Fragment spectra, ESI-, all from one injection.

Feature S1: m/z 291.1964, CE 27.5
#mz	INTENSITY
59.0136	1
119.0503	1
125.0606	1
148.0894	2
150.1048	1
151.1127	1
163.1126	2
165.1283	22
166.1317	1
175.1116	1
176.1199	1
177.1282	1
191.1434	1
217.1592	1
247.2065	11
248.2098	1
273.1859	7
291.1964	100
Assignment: Composition C18H27O3-; not identified further.
Annotated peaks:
- m/z 291.1964 C18H27O3- (precursor)
- m/z 273.1859 C18H25O2-
- m/z 247.2065 C17H27O-
- m/z 165.1283 C11H17O-
- m/z 163.1126 C11H15O-

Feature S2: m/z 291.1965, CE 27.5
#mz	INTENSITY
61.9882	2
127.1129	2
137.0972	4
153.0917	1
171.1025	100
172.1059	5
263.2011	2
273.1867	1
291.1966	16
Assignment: Composition C18H27O3-; not identified further. Class: Fatty Acyls.
Annotated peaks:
- m/z 291.1966 C18H27O3- (precursor)
- m/z 171.1025 C9H15O3-

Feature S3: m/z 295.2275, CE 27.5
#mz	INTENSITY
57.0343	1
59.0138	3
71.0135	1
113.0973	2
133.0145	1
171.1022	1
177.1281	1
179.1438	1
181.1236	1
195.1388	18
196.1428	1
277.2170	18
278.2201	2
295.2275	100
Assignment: Composition C18H31O3-; not identified further.
Annotated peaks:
- m/z 295.2275 C18H31O3- (precursor)
- m/z 195.1388 C12H19O2-
- m/z 179.1438 C12H19O-
- m/z 177.1281 C12H17O-
- m/z 171.1022 C9H15O3-
- m/z 113.0973 C7H13O-
- m/z 59.0138 C2H3O2-
- m/z 57.0343 C3H5O-

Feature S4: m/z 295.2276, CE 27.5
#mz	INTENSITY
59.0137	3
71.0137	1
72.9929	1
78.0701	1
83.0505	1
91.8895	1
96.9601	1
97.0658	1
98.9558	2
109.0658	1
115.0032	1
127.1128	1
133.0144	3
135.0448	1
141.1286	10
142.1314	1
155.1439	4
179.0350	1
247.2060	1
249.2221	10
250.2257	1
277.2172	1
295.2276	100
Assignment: Composition C18H31O3-; not identified further.
Annotated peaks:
- m/z 295.2276 C18H31O3- (precursor)
- m/z 277.2172 C18H29O2-
- m/z 155.1439 C10H19O-
- m/z 141.1286 C9H17O-
- m/z 135.0448 C8H7O2-
- m/z 127.1128 C8H15O-
- m/z 109.0658 C7H9O-
- m/z 97.0658 C6H9O-
- m/z 83.0505 C5H7O-
- m/z 72.9929 C2HO3-
- m/z 71.0137 C3H3O2-
- m/z 59.0137 C2H3O2-

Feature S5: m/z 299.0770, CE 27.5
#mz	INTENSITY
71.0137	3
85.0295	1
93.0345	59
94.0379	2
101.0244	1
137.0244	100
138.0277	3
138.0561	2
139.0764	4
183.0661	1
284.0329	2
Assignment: Likely formula C13H16O8 ([M-H]-, ion C13H15O8-).
Annotated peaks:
- m/z 137.0244 C7H5O3-
- m/z 93.0345 C6H5O-
Candidates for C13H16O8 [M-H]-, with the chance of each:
- Benzoic acid + 1O, O-Hex, O=C(O)c1ccc(OC2OC(CO)C(O)C(O)C2O)cc1, p=15%
- something else, p=85%

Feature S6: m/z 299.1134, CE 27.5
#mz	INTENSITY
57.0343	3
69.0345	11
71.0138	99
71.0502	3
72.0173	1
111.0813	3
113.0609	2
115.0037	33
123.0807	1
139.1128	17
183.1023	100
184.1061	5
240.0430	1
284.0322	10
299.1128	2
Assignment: Composition C14H19O7-; not identified further.
Annotated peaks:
- m/z 299.1128 C14H19O7- (precursor)
- m/z 183.1023 C10H15O3-
- m/z 139.1128 C9H15O-
- m/z 115.0037 C4H3O4-
- m/z 71.0138 C3H3O2-
- m/z 69.0345 C4H5O-

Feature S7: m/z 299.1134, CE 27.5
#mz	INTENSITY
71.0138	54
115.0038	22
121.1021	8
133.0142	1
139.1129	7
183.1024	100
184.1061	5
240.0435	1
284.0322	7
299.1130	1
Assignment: Composition C14H19O7-; not identified further.
Annotated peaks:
- m/z 299.1130 C14H19O7- (precursor)
- m/z 183.1024 C10H15O3-
- m/z 139.1129 C9H15O-
- m/z 121.1021 C9H13-
- m/z 115.0038 C4H3O4-
- m/z 71.0138 C3H3O2-

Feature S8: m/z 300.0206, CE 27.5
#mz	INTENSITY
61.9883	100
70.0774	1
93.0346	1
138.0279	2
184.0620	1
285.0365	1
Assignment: Unassigned.

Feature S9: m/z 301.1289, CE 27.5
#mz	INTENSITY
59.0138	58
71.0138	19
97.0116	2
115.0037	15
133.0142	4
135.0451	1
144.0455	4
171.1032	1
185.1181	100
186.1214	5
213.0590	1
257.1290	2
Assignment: Likely formula C14H22O7 ([M-H]-, ion C14H21O7-).
Annotated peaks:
- m/z 185.1181 C10H17O3-
- m/z 115.0037 C4H3O4-
- m/z 71.0138 C3H3O2-
- m/z 59.0138 C2H3O2-

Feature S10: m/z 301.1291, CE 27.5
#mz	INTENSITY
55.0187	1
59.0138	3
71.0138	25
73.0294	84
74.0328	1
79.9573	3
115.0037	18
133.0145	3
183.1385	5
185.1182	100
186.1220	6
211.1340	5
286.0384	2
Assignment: Likely formula C14H22O7 ([M-H]-, ion C14H21O7-).
Annotated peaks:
- m/z 211.1340 C12H19O3-
- m/z 185.1182 C10H17O3-
- m/z 115.0037 C4H3O4-
- m/z 73.0294 C3H5O2-
- m/z 71.0138 C3H3O2-

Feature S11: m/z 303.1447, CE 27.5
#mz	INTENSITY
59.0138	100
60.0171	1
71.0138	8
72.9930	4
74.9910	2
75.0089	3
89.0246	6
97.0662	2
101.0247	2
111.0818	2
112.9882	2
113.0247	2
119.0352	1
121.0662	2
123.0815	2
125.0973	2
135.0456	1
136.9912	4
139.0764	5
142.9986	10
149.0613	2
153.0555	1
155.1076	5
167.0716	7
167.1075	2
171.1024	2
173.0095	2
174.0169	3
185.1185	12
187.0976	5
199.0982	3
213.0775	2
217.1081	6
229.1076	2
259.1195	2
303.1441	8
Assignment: Composition C14H23O7-; not identified further.
Annotated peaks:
- m/z 303.1441 C14H23O7- (precursor)
- m/z 217.1081 C10H17O5-
- m/z 187.0976 C9H15O4-
- m/z 185.1185 C10H17O3-
- m/z 167.0716 C9H11O3-
- m/z 155.1076 C9H15O2-
- m/z 142.9986 C5H3O5-
- m/z 139.0764 C8H11O2-
- m/z 89.0246 C3H5O3-
- m/z 72.9930 C2HO3-
- m/z 71.0138 C3H3O2-
- m/z 59.0138 C2H3O2-

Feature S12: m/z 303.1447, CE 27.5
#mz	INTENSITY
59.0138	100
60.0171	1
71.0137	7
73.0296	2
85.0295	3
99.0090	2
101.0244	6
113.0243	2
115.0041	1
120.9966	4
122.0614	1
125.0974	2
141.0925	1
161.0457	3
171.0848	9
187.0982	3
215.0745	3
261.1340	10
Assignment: Likely formula C14H24O7 ([M-H]-, ion C14H23O7-). Class: Fatty Acyls.
Annotated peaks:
- m/z 101.0244 C4H5O3-
- m/z 71.0137 C3H3O2-
- m/z 59.0138 C2H3O2-
Candidates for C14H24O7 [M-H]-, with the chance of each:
- CCC=CCCOC1OC(COC(C)=O)C(O)C(O)C1O (in silico), p=15%
- something else, p=85%

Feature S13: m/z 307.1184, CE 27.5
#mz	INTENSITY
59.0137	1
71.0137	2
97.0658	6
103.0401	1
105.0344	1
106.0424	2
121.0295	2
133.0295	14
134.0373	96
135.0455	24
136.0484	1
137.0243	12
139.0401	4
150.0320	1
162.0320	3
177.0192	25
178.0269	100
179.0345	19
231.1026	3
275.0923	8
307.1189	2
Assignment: Likely formula C16H20O6 ([M-H]-, ion C16H19O6-).
Annotated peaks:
- m/z 307.1189 C16H19O6- (precursor)
- m/z 275.0923 C15H15O5-
- m/z 179.0345 C9H7O4-
- m/z 178.0269 C9H6O4-•
- m/z 177.0192 C9H5O4-
- m/z 139.0401 C7H7O3-
- m/z 137.0243 C7H5O3-
- m/z 135.0455 C8H7O2-
- m/z 134.0373 C8H6O2-•
- m/z 133.0295 C8H5O2-
- m/z 97.0658 C6H9O-

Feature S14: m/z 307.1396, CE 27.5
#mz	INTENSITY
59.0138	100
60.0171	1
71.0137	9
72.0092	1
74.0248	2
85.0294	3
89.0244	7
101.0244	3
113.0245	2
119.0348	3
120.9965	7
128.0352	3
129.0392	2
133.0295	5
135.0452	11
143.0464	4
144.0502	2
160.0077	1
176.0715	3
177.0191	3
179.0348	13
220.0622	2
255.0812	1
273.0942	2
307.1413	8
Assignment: Likely formula C13H24O8 ([M-H]-, ion C13H23O8-). Class: Fatty Acyls.
Annotated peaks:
- m/z 307.1413 C13H23O8- (precursor)
- m/z 135.0452 C8H7O2-
- m/z 133.0295 C8H5O2-
- m/z 89.0244 C3H5O3-
- m/z 71.0137 C3H3O2-
- m/z 59.0138 C2H3O2-

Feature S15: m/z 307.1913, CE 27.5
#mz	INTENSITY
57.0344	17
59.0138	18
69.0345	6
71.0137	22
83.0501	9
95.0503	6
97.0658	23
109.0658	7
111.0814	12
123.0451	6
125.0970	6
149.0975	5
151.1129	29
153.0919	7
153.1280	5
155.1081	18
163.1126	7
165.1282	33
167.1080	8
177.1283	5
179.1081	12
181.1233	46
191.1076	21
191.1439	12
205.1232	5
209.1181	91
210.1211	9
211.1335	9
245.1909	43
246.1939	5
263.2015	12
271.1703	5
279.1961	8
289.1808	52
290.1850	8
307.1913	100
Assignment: Composition C18H27O4-; not identified further.
Annotated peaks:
- m/z 307.1913 C18H27O4- (precursor)
- m/z 289.1808 C18H25O3-
- m/z 271.1703 C18H23O2-
- m/z 263.2015 C17H27O2-
- m/z 245.1909 C17H25O-
- m/z 209.1181 C12H17O3-
- m/z 205.1232 C13H17O2-
- m/z 191.1439 C13H19O-
- m/z 191.1076 C12H15O2-
- m/z 181.1233 C11H17O2-
- m/z 179.1081 C11H15O2-
- m/z 177.1283 C12H17O-
- m/z 167.1080 C10H15O2-
- m/z 165.1282 C11H17O-
- m/z 163.1126 C11H15O-
- m/z 155.1081 C9H15O2-
- m/z 153.1280 C10H17O-
- m/z 153.0919 C9H13O2-
- m/z 151.1129 C10H15O-
- m/z 149.0975 C10H13O-
- m/z 125.0970 C8H13O-
- m/z 123.0451 C7H7O2-
- m/z 111.0814 C7H11O-
- m/z 109.0658 C7H9O-
- m/z 97.0658 C6H9O-
- m/z 95.0503 C6H7O-
- m/z 83.0501 C5H7O-
- m/z 71.0137 C3H3O2-
- m/z 69.0345 C4H5O-
- m/z 59.0138 C2H3O2-
- m/z 57.0344 C3H5O-

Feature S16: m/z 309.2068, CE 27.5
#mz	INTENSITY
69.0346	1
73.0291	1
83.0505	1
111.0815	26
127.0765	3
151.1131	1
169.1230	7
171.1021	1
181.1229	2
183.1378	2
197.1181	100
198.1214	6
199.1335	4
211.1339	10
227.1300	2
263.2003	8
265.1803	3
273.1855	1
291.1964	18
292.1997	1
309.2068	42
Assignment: Composition C18H29O4-; not identified further.
Annotated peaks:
- m/z 309.2068 C18H29O4- (precursor)
- m/z 291.1964 C18H27O3-
- m/z 211.1339 C12H19O3-
- m/z 199.1335 C11H19O3-
- m/z 197.1181 C11H17O3-
- m/z 169.1230 C10H17O2-
- m/z 111.0815 C7H11O-

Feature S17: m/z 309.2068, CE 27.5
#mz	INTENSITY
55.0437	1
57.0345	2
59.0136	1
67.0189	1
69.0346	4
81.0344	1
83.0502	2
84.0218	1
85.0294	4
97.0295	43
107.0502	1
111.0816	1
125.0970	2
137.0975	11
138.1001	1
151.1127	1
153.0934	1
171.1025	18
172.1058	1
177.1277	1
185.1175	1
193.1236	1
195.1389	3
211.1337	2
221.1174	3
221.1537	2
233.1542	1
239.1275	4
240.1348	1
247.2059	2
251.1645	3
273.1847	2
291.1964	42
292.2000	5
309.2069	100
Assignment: Composition C18H29O4-; not identified further.
Annotated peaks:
- m/z 309.2069 C18H29O4- (precursor)
- m/z 291.1964 C18H27O3-
- m/z 211.1337 C12H19O3-
- m/z 195.1389 C12H19O2-
- m/z 171.1025 C9H15O3-
- m/z 137.0975 C9H13O-
- m/z 125.0970 C8H13O-
- m/z 97.0295 C5H5O2-
- m/z 85.0294 C4H5O2-
- m/z 83.0502 C5H7O-
- m/z 69.0346 C4H5O-
- m/z 57.0345 C3H5O-

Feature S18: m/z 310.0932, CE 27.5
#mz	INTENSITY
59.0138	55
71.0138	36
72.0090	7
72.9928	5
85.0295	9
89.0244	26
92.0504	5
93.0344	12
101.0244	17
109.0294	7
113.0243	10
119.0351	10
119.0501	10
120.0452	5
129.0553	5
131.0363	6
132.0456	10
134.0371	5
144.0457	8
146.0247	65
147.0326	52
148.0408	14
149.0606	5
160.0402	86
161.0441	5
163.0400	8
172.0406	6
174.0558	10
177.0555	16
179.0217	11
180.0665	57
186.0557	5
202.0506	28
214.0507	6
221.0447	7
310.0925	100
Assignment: Likely formula C14H17NO7 ([M-H]-, ion C14H16NO7-).
Annotated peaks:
- m/z 310.0925 C14H16NO7- (precursor)
- m/z 214.0507 C12H8NO3-
- m/z 202.0506 C11H8NO3-
- m/z 186.0557 C11H8NO2-
- m/z 180.0665 C9H10NO3-
- m/z 177.0555 C10H9O3-
- m/z 174.0558 C10H8NO2-
- m/z 172.0406 C10H6NO2-
- m/z 163.0400 C9H7O3-
- m/z 160.0402 C9H6NO2-
- m/z 149.0606 C9H9O2-
- m/z 148.0408 C8H6NO2-
- m/z 147.0326 C8H5NO2-•
- m/z 144.0457 C9H6NO-
- m/z 132.0456 C8H6NO-
- m/z 131.0363 C5H7O4-
- m/z 129.0553 C6H9O3-
- m/z 120.0452 C7H6NO-
- m/z 119.0501 C8H7O-
- m/z 119.0351 C4H7O4-
- m/z 113.0243 C5H5O3-
- m/z 109.0294 C6H5O2-
- m/z 101.0244 C4H5O3-
- m/z 93.0344 C6H5O-
- m/z 92.0504 C6H6N-
- m/z 89.0244 C3H5O3-
- m/z 85.0295 C4H5O2-
- m/z 72.9928 C2HO3-
- m/z 72.0090 C2H2NO2-
- m/z 71.0138 C3H3O2-
- m/z 59.0138 C2H3O2-

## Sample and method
Source given for the study: Solanum nigrum
Mass spectrometer: Q Exactive
Data set: Reference metabolome of Solanum nigrum, several tissues, redundant spectra removed
